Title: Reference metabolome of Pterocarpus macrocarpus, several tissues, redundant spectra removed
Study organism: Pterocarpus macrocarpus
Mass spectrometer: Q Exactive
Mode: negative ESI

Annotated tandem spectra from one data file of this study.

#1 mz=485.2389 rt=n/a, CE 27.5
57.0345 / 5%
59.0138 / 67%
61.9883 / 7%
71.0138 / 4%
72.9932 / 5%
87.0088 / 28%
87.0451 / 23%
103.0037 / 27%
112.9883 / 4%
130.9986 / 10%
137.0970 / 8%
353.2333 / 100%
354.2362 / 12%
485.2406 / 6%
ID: Likely formula C24H38O10 ([M-H]-, ion C24H37O10-). (p = 0.94).
Fragment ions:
  57.0345 C3H5O-
  59.0138 C2H3O2-
  71.0138 C3H3O2-
  72.9932 C2HO3-
  87.0088 C3H3O3-
  87.0451 C4H7O2-
  103.0037 C3H3O4-
  112.9883 C4HO4-
  130.9986 C4H3O5-
  137.0970 C9H13O-
  353.2333 C20H33O5-
  485.2406 precursor

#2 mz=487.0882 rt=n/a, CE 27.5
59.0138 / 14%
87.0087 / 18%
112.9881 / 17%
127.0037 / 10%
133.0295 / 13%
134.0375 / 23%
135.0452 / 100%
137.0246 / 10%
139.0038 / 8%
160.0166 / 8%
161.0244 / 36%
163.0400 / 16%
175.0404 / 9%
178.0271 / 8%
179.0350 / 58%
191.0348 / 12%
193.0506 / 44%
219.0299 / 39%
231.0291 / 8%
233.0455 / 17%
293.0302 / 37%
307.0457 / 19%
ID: Composition C23H19O12-; not identified further. (p = 1.00).
Fragment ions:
  59.0138 C2H3O2-
  87.0087 C3H3O3-
  112.9881 C4HO4-
  127.0037 C5H3O4-
  133.0295 C8H5O2-
  134.0375 C8H6O2-•
  135.0452 C8H7O2-
  137.0246 C7H5O3-
  161.0244 C9H5O3-
  163.0400 C9H7O3-
  175.0404 C10H7O3-
  179.0350 C9H7O4-
  191.0348 C10H7O4-
  193.0506 C10H9O4-
  219.0299 C11H7O5-
  233.0455 C12H9O5-
  293.0302 C13H9O8-

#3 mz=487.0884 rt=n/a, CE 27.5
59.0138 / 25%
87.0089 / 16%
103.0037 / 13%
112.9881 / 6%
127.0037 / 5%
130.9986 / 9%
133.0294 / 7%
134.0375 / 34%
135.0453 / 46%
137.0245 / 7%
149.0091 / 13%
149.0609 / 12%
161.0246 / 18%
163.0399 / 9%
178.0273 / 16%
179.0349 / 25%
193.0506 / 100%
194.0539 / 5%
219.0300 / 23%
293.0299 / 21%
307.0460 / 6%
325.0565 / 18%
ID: Composition C23H19O12-; not identified further. (p = 1.00).
Fragment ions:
  59.0138 C2H3O2-
  87.0089 C3H3O3-
  103.0037 C3H3O4-
  112.9881 C4HO4-
  127.0037 C5H3O4-
  130.9986 C4H3O5-
  133.0294 C8H5O2-
  134.0375 C8H6O2-•
  135.0453 C8H7O2-
  137.0245 C7H5O3-
  149.0091 C4H5O6-
  149.0609 C9H9O2-
  161.0246 C9H5O3-
  163.0399 C9H7O3-
  178.0273 C9H6O4-•
  179.0349 C9H7O4-
  193.0506 C10H9O4-
  219.0300 C11H7O5-
  307.0460 C14H11O8-
  325.0565 C14H13O9-

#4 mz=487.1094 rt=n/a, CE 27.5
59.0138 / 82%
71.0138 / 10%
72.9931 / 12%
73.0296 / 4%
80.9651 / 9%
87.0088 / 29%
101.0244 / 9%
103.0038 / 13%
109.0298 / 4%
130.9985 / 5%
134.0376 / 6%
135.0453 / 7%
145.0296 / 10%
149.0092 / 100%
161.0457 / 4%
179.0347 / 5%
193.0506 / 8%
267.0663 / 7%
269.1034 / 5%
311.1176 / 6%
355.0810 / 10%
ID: Likely formula C20H24O14 ([M-H]-, ion C20H23O14-). (p = 0.95).
Fragment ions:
  59.0138 C2H3O2-
  71.0138 C3H3O2-
  72.9931 C2HO3-
  73.0296 C3H5O2-
  87.0088 C3H3O3-
  101.0244 C4H5O3-
  103.0038 C3H3O4-
  109.0298 C6H5O2-
  130.9985 C4H3O5-
  135.0453 C8H7O2-
  145.0296 C9H5O2-
  149.0092 C4H5O6-
  161.0457 C6H9O5-
  179.0347 C9H7O4-
  193.0506 C10H9O4-
  267.0663 C16H11O4-
  269.1034 C13H17O6-

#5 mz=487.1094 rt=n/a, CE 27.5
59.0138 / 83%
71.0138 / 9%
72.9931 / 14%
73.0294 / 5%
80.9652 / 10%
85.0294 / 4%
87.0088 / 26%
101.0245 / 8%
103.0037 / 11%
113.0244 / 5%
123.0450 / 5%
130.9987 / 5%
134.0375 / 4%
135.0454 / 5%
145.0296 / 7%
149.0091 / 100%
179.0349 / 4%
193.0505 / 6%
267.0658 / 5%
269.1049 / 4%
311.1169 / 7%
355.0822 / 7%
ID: Likely formula C20H24O14 ([M-H]-, ion C20H23O14-). (p = 0.95).
Fragment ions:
  59.0138 C2H3O2-
  71.0138 C3H3O2-
  72.9931 C2HO3-
  73.0294 C3H5O2-
  85.0294 C4H5O2-
  87.0088 C3H3O3-
  101.0245 C4H5O3-
  103.0037 C3H3O4-
  113.0244 C5H5O3-
  123.0450 C7H7O2-
  130.9987 C4H3O5-
  135.0454 C8H7O2-
  145.0296 C9H5O2-
  149.0091 C4H5O6-
  179.0349 C9H7O4-
  193.0505 C10H9O4-
  355.0822 C19H15O7-
